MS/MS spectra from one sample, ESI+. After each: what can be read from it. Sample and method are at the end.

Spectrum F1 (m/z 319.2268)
57.0706 213 C4H9+
67.0550 156 C5H7+
69.0706 154 C5H9+
71.0863 132 C5H11+
81.0704 157 C6H9+
89.0603 376
95.0861 187 C7H11+
107.0858 99 C8H11+
109.1015 269 C8H13+
147.0806 591 C10H11O+ loss of C10H20O2
147.1164 145 C11H15+ loss of C9H16O3
149.0966 165 C10H13O+ loss of C10H18O2
165.1276 189 C11H17O+ loss of C9H14O2
191.1435 170 C13H19O+ loss of C7H12O2
217.1587 104 C15H21O+ loss of C5H10O2
255.2106 348 C19H27+ loss of CH2O2 + H2O
273.2213 209 C19H29O+ loss of CH2O2
319.2266 999 C20H31O3+ (precursor)
ID: The ion is C20H31O3+. (p = 1.00). RT 5.1 min.

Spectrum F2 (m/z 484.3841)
57.0706 231 C4H9+
71.0862 272 C5H11+
73.0652 107 C4H9O+
74.0968 205
83.0861 74 C6H11+
85.1016 269 C6H13+
87.0441 54 C4H7O2+
89.0602 999 C4H9O2+
117.0910 50 C6H13O2+
133.0860 385 C6H13O3+
177.1117 89 C8H17O4+
203.9378 45
222.2093 123
229.2151 52
268.1794 47
325.9901 47
338.2592 53
424.9942 50
ID: The ion is C24H54NO8+. Class: Organooxygen compounds. (p = 1.00). RT 5.0 min.

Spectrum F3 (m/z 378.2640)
57.0706 110 C4H9+
74.0971 999 C4H12N+
217.2389 111
303.3264 40
ID: The ion is C22H36NO4+. (p = 1.00). RT 5.0 min.
Chance of each structure for C22H35NO4 [M+H]+: p-nitrophenyl palmitate, CCCCCCCCCCCCCCCC(=O)Oc1ccc([N+](=O)[O-])cc1: 8% | pentadecyl 4-nitrobenzoate, CCCCCCCCCCCCCCCOC(=O)c1ccc([N+](=O)[O-])cc1: 3% | none of these: 89%

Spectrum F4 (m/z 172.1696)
57.0706 100 C4H9+ loss of C6H13NO
69.0705 23 C5H9+ loss of C5H13NO
71.0498 13 C4H7O+ loss of C6H15N
71.0861 39 C5H11+ loss of C5H11NO
74.0606 82 C3H8NO+ loss of C7H14
83.0860 9
85.1017 18 C6H13+ loss of C4H9NO
88.0762 288 C4H10NO+ loss of C6H12
90.9037 59
95.0861 9
100.0761 12 C5H10NO+ loss of C5H12
102.0917 144 C5H12NO+ loss of C5H10
116.1072 32 C6H14NO+ loss of C4H8
131.9299 46
148.9432 9
149.9404 152
167.9510 15
172.1695 999 C10H22NO+ (precursor)
ID: Ion C10H22NO+, likely [M+H]+ of C10H21NO; structure open. (p = 0.99). RT 4.2 min.
Chance of each structure for C10H21NO [M+H]+: Decanamide, CCCCCCCCCC(N)=O: 49% | none of these: 51%

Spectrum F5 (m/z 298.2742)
55.0550 585 C4H7+
57.0342 579 C3H5O+
57.0706 934 C4H9+
67.0549 588 C5H7+
69.0706 999 C5H9+
71.0498 555 C4H7O+
71.0862 657 C5H11+
74.0970 206 C4H12N+
81.0705 949 C6H9+
83.0861 660 C6H11+
85.0654 541 C5H9O+
85.1018 259 C6H13+
95.0861 908 C7H11+
97.1016 426 C7H13+
99.0809 366 C6H11O+ loss of C12H25NO
109.1015 555 C8H13+ loss of C10H23NO2
123.1172 211 C9H15+ loss of C9H21NO2
280.2641 269 C18H34NO+ loss of H2O
ID: The ion is C18H36NO2+. Possibly formed in the source. (p = 1.00). RT 5.4 min.

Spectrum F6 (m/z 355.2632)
81.0704 109 C6H9+
93.0700 102 C7H9+
95.0859 155 C7H11+
105.0701 174 C8H9+
107.0858 127 C8H11+
119.0862 112 C9H11+
131.0852 90 C10H11+
133.1018 122 C10H13+
145.1011 157 C11H13+
147.1170 128 C11H15+
159.1168 152 C12H15+ loss of C12H20O2
185.1324 110 C14H17+ loss of C10H18O2
199.1486 131 C15H19+ loss of C9H16O2
213.1641 218 C16H21+ loss of C8H14O2
218.8684 95
245.1534 128 C16H21O2+ loss of C8H14
308.8985 133
355.2630 999 C24H35O2+ (precursor)
ID: The ion is C24H35O2+. Class: Steroids and steroid derivatives. (p = 1.00). RT 4.0 min.

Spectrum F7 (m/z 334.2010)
66.9598 33
69.0704 40 C5H9+
91.0548 52 C7H7+
93.0705 51 C7H9+
105.0703 53 C8H9+
119.0493 50 C8H7O+
123.0445 88 C7H7O2+
135.1165 71 C10H15+ loss of C9H13NO4
136.0758 999 C8H10NO+ loss of C11H18O3
141.1277 122 C9H17O+ loss of C10H11NO3
147.0440 45 C9H7O2+ loss of C10H21NO2
165.0549 451 C9H9O3+ loss of C10H19NO
169.1214 55
182.0816 511 C9H12NO3+ loss of C10H16O
224.9194 58
235.0278 41
288.1469 85
ID: Ion C19H28NO4+, likely [M+H]+ of C19H27NO4; structure open. Class: Carboxylic acids and derivatives. (p = 0.96). RT 4.0 min.

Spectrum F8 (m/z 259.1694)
55.0549 113 C4H7+
57.0705 124 C4H9+
83.0497 102 C5H7O+ loss of C12H16O
86.0606 125
101.0601 559 C5H9O2+ loss of C12H14
111.0444 573 C6H7O2+ loss of C11H16
129.0548 531
129.0701 255 C10H9+ loss of C7H14O2
133.1013 586 C10H13+ loss of C7H10O2
143.0858 111 C11H11+ loss of C6H12O2
146.0601 633
147.0653 186
147.0804 106 C10H11O+ loss of C7H12O
171.1170 184 C13H15+ loss of C4H8O2
213.1024 141
213.1642 163 C16H21+ loss of CH2O2
241.0979 228
241.1586 999 C17H21O+ loss of H2O
ID: The ion is C17H23O2+. (p = 0.99). RT 5.2 min.
Chance of each structure for C17H22O2 [M+H]+: Cicutoxin, CCCC(O)C=CC=CC=CC#CC#CCCCO: 7% | none of these: 93%

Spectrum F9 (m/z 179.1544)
84.9381 12
102.9484 20
122.0840 57 C7H10N2+•
123.0919 399 C7H11N2+ loss of C4H8
132.9587 12
137.1072 13
140.9516 12
151.1235 13
155.9334 19
155.9745 56
179.1543 999 C11H19N2+ (precursor)
ID: Ion C11H19N2+, likely [M+H]+ of C11H18N2; structure open. Class: Diazines. (p = 0.90). RT 4.0 min.
Chance of each structure for C11H18N2 [M+H]+: Cc1cnc(C)c(CCC(C)C)n1: 10% | 2,5-Dimethyl-3-(2-methylbutyl)pyrazine, CCC(C)Cc1nc(C)cnc1C: 5% | none of these: 85%

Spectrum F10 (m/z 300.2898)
57.0705 180 C4H9+
63.9814 42
71.0863 115 C5H11+
74.0970 999 C4H12N+
110.0477 47
164.0429 50
ID: The ion is C18H38NO2+. (p = 1.00). RT 4.7 min.

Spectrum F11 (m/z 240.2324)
55.0549 67 C4H7+ loss of C11H23NO
57.0706 56 C4H9+ loss of C11H21NO
69.0704 61 C5H9+ loss of C10H21NO
71.0859 38
83.0863 37
86.0969 999 C5H12N+ loss of C10H18O
95.0861 46 C7H11+ loss of C8H19NO
123.9290 36
218.1369 254
240.2326 370 C15H30NO+ (precursor)
ID: The ion is C15H30NO+. (p = 0.99). RT 4.9 min.
Chance of each structure for C15H31NO2 [M+H-H2O]+: N-(2-hydroxy-2-methylpropyl)-N-methyldecanamide, CCCCCCCCCC(=O)N(C)CC(C)(C)O: 30% | none of these: 70%

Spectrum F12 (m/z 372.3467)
55.0550 338 C4H7+
57.0706 684 C4H9+
67.0550 287 C5H7+
69.0705 881 C5H9+
71.0862 554 C5H11+
74.0970 433
80.9483 203
81.0705 653 C6H9+
83.0861 999 C6H11+
85.1014 183 C6H13+
95.0860 602 C7H11+
97.1016 794 C7H13+
109.1016 352 C8H13+
111.1172 441 C8H15+
121.1010 166 C9H13+
123.1171 227 C9H15+
133.1011 160 C10H13+
135.1165 158 C10H15+
ID: The ion is C22H46NO3+. (p = 0.99). RT 5.1 min.

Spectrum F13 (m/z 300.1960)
74.0970 30
130.0650 95 C9H8N+ loss of C10H18O2
144.0438 32
158.0601 999 C10H8NO+ loss of C9H18O
159.0681 284 C10H9NO+•
219.8276 92
300.1950 108 C19H26NO2+ (precursor)
ID: The ion is C19H26NO2+. (p = 0.99). RT 4.0 min.

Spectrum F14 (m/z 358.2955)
56.0502 152 C3H6N+
57.0706 96 C4H9+
60.0452 166 C2H6NO+
71.0860 78 C5H11+
74.0608 552 C3H8NO+
74.0972 64 C4H12N+
85.1017 77 C6H13+
88.0399 36
88.0765 42 C4H10NO+
95.0858 38
102.0555 501 C4H8NO2+
106.0503 282 C3H8NO3+
109.1016 34
120.0658 999 C4H10NO3+
271.2457 73
345.1187 31
ID: The ion is C20H40NO4+. Class: Carboxylic acids and derivatives. (p = 1.00). RT 5.4 min.

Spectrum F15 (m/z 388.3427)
57.0706 88 C4H9+
74.0971 999 C4H12N+
90.0553 148 C3H8NO2+
96.9882 47
146.0603 52
146.8824 43
147.8392 49
303.3163 54
ID: The ion is C22H46NO4+. (p = 0.95). RT 4.4 min.

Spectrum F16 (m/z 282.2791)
55.0550 224 C4H7+
57.0706 512 C4H9+
67.0550 207 C5H7+
69.0706 410 C5H9+
71.0862 285 C5H11+
79.0548 169 C6H7+
81.0705 321 C6H9+
83.0861 280 C6H11+ loss of C12H25NO
93.0704 188 C7H9+ loss of C11H27NO
95.0860 288 C7H11+ loss of C11H25NO
96.0813 218 C6H10N+ loss of C12H26O
97.1017 168 C7H13+ loss of C11H23NO
107.0860 130 C8H11+ loss of C10H25NO
109.1016 140 C8H13+ loss of C10H23NO
110.0969 180 C7H12N+ loss of C11H24O
124.1123 130 C8H14N+ loss of C10H22O
264.2691 127 C18H34N+ loss of H2O
282.2791 999 C18H36NO+ (precursor)
ID: The ion is C18H36NO+. (p = 1.00). RT 5.3 min.

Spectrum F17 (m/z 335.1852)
55.0549 111 C4H7+
67.0548 114 C5H7+
69.0342 99 C4H5O+
71.0496 141 C4H7O+
79.0545 149 C6H7+
81.0703 189 C6H9+
85.0289 544 C4H5O2+
89.0604 93
93.0702 192 C7H9+
95.0860 119 C7H11+
107.0856 139 C8H11+
111.0808 999 C7H11O+
129.0545 172 C6H9O3+
147.0806 914 C10H11O+ loss of C9H16O4
153.0910 180 C9H13O2+ loss of C10H14O3
165.0908 110 C10H13O2+ loss of C9H14O3
171.1010 212 C9H15O3+ loss of C10H12O2
335.1804 100
ID: The ion is C19H27O5+. (p = 0.92). RT 5.0 min.

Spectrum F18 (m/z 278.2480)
67.0550 666 C5H7+
69.0705 209 C5H9+
81.0705 924 C6H9+ loss of C12H23NO
93.0705 318 C7H9+ loss of C11H23NO
95.0860 999 C7H11+ loss of C11H21NO
107.0861 204 C8H11+ loss of C10H21NO
109.1015 624 C8H13+ loss of C10H19NO
121.1020 261 C9H13+ loss of C9H19NO
123.1170 390 C9H15+ loss of C9H17NO
135.1169 235 C10H15+ loss of C8H17NO
137.1327 140 C10H17+ loss of C8H15NO
147.1171 139 C11H15+ loss of C7H17NO
149.1326 259 C11H17+ loss of C7H15NO
163.1482 194 C12H19+ loss of C6H13NO
219.0031 137
243.2122 320
261.2213 525 C18H29O+ loss of NH3
278.2478 618 C18H32NO+ (precursor)
ID: The ion is C18H32NO+. Class: Fatty Acyls. (p = 0.98). RT 5.3 min.

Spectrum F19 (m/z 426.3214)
74.0971 283
95.0859 50 C7H11+
107.0853 38
133.1015 50 C10H13+
142.8731 39
145.1004 38
159.1171 56 C12H15+
193.1226 37
199.1481 77 C15H19+
209.1293 40
213.1652 77
245.1530 71
247.1677 35
273.1845 38
319.2412 54
337.2532 79 C24H33O+ loss of H11NO4
355.2633 999 C24H35O2+ loss of H9NO3
373.2725 129
ID: The ion is C24H44NO5+. Class: Steroids and steroid derivatives. (p = 1.00). RT 4.0 min.

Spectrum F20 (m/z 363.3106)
57.0706 473 C4H9+
69.0702 31 C5H9+
71.0862 311 C5H11+
85.1017 172 C6H13+
89.0602 999
99.1172 31 C7H15+
107.0706 60 C4H11O3+
133.0861 237
151.0960 49 C6H15O4+
195.1232 74 C8H19O5+ loss of C12H24
219.0401 48
ID: Neutral formula C20H42O5 ([M+H]+); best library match 3,6,9,12-Tetraoxatetracosan-1-ol, SMILES CCCCCCCCCCCCOCCOCCOCCOCCO. Chain, branch and double-bond positions are not determined. RT 5.4 min.

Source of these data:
Sample origin: Bacillus subtilis
Treatment: sulfamethoxazole
Title: ChemProp2-Xenobiotic Metabolism
Tags: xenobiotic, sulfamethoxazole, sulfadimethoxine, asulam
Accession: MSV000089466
